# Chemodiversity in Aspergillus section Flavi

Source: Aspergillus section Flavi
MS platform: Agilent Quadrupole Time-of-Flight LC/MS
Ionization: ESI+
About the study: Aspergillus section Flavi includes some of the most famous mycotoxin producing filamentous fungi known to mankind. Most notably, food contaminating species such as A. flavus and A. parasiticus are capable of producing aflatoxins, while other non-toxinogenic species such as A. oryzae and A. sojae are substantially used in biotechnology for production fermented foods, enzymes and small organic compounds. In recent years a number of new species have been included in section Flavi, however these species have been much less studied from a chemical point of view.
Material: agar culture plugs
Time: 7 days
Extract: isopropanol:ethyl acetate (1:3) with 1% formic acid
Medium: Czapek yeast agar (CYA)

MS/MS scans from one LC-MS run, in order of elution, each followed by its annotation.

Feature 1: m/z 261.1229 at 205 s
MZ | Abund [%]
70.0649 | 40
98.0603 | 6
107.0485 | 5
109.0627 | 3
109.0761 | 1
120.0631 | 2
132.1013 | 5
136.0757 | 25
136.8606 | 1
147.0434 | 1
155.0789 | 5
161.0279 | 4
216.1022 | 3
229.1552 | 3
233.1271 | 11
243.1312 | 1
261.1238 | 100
C14H16N2O3, [M+H]+: cyclo(tyrosyl-prolyl) or an isomer (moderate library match). O=C1C(Cc2ccc(O)cc2)N=C(O)C2CCCN12. (Organic acids and derivatives > Carboxylic acids and derivatives).
Annotated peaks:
70.0649 C4H8N+
98.0603 C5H8NO+
107.0485 C7H7O+
136.0757 C8H10NO+
147.0434 C9H7O2+
233.1271 C13H17N2O2+
261.1238 C14H17N2O3+ (precursor)

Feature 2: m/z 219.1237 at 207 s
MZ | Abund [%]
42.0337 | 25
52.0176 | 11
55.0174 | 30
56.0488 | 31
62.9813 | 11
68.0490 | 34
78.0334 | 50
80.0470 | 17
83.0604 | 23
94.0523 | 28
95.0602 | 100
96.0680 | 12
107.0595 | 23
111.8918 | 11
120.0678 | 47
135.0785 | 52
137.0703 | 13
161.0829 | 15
Tentative composition C11H15N4O+. Estimated probability 0.51.
Annotated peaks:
42.0337 C2H4N+
52.0176 C3H2N+
55.0174 C3H3O+
56.0488 C3H6N+
68.0490 C4H6N+
78.0334 C5H4N+
83.0604 C4H7N2+
94.0523 C5H6N2+•
95.0602 C5H7N2+
107.0595 C6H7N2+
120.0678 C7H8N2+•
135.0785 C7H9N3+•
137.0703 C7H9N2O+
161.0829 C10H11NO+•

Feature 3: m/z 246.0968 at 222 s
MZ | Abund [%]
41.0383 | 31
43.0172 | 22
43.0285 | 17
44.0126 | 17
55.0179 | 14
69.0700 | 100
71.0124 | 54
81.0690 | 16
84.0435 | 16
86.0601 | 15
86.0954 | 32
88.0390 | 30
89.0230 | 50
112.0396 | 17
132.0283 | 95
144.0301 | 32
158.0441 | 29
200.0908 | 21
C10H16NO6+; most likely C10H15NO6 as [M+H]+. No structure assigned. Likely class: Carboxylic acids and derivatives. Estimated probability 0.94.
Possible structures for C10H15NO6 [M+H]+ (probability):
0.28 CC(C)CC(NC(=O)C1OC1C(=O)O)C(=O)O
0.04 CCC(C)C(NC(=O)C1OC1C(=O)O)C(=O)O (in silico)
0.68 other
Annotated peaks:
41.0383 C3H5+
43.0172 C2H3O+
44.0126 CH2NO+
55.0179 C3H3O+
69.0700 C5H9+
71.0124 C3H3O2+
81.0690 C6H9+
84.0435 C4H6NO+
86.0601 C4H8NO+
86.0954 C5H12N+
88.0390 C3H6NO2+
89.0230 C3H5O3+
112.0396 C5H6NO2+
132.0283 C4H6NO4+
158.0441 C6H8NO4+
200.0908 C9H14NO4+

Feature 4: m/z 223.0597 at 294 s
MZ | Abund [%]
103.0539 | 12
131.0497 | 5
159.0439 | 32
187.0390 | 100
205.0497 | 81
C11H11O5+; most likely C11H10O5 as [M+H]+. No structure assigned. Estimated probability 0.99.
Possible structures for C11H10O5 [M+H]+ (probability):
0.13 Ochratoxin beta, CC1Cc2ccc(C(=O)O)c(O)c2C(=O)O1
0.06 2-Succinylbenzoate, O=C(O)CCC(=O)c1ccccc1C(=O)O
0.04 CC1(O)Cc2c(C(=O)O)ccc(C(=O)O)c21
0.03 2-hydroxy-4-prop-2-enylbenzene-1,3-dicarboxylic acid, C=CCc1ccc(C(=O)O)c(O)c1C(=O)O
0.03 5-hydroxy-2,3-dihydro-1H-indene-4,6-dicarboxylic acid, O=C(O)c1cc2c(c(C(=O)O)c1O)CCC2
0.71 other
Annotated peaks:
103.0539 C8H7+
131.0497 C9H7O+
159.0439 C10H7O2+
187.0390 C11H7O3+
205.0497 C11H9O4+

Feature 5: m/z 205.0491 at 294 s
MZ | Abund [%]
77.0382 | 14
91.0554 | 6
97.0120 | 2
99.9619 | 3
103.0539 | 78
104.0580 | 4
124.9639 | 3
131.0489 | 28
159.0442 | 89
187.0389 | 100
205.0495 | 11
Ion formula C11H9O4+; adduct and structure open. Estimated probability 1.00. May be an in-source fragment of 4.
Annotated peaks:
77.0382 C6H5+
103.0539 C8H7+
131.0489 C9H7O+
159.0442 C10H7O2+
187.0389 C11H7O3+
205.0495 C11H9O4+ (precursor)

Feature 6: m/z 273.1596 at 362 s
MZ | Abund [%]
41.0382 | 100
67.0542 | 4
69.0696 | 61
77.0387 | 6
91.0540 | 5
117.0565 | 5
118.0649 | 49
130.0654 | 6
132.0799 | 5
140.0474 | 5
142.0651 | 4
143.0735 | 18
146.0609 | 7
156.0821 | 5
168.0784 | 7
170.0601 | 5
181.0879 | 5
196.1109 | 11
Ion formula C16H21N2O2+; adduct and structure open. Estimated probability 0.91.
Possible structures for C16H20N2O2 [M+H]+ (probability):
0.04 2-amino-3-[1-(3-methylbut-2-enyl)indol-3-yl]propanoic acid, CC(C)=CCn1cc(CC(N)C(=O)O)c2ccccc21
0.04 R-n-dmat, C=CC(C)(C)n1cc(CC(N)C(=O)O)c2ccccc21
0.04 CC(C)=CCc1cccc2[nH]cc(CC(N)C(=O)O)c12
0.88 other
Annotated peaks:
41.0382 C3H5+
67.0542 C5H7+
69.0696 C5H9+
77.0387 C6H5+
91.0540 C7H7+
118.0649 C8H8N+
130.0654 C9H8N+
132.0799 C9H10N+
142.0651 C10H8N+
143.0735 C10H9N+•
170.0601 C11H8NO+
196.1109 C14H14N+

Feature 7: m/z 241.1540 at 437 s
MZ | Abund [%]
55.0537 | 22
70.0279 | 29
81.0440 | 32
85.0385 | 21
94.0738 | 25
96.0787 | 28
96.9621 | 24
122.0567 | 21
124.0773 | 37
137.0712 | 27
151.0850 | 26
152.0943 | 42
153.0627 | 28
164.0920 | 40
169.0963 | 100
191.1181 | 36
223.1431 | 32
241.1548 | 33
C12H21N2O3+; most likely C12H20N2O3 as [M+H]+. No structure assigned. Likely class: Diazines. Estimated probability 0.91.
Possible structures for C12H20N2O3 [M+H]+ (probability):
0.19 Neohydroxyaspergillic Acid, CC(C)Cc1ncc(C(O)C(C)C)n(O)c1=O
0.16 CCC(C)(O)c1cnc(CC(C)C)c(=O)n1O
0.65 other
Annotated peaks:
55.0537 C4H7+
70.0279 C3H4NO+
81.0440 C4H5N2+
85.0385 C3H5N2O+
137.0712 C7H9N2O+
152.0943 C8H12N2O+•
169.0963 C8H13N2O2+
191.1181 C11H15N2O+
223.1431 C12H19N2O2+
241.1548 C12H21N2O3+ (precursor)

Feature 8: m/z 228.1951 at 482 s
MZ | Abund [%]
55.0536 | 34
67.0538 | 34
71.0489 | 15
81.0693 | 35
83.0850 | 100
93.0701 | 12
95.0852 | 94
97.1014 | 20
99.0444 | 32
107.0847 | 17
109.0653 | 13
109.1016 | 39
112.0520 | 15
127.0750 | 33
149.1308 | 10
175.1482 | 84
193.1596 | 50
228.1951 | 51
Ion formula C13H26NO2+; adduct and structure open. Estimated probability 1.00.
Annotated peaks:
55.0536 C4H7+
67.0538 C5H7+
71.0489 C4H7O+
81.0693 C6H9+
83.0850 C6H11+
93.0701 C7H9+
95.0852 C7H11+
97.1014 C7H13+
99.0444 C5H7O2+
107.0847 C8H11+
109.0653 C7H9O+
109.1016 C8H13+
127.0750 C7H11O2+
175.1482 C13H19+
228.1951 C13H26NO2+ (precursor)
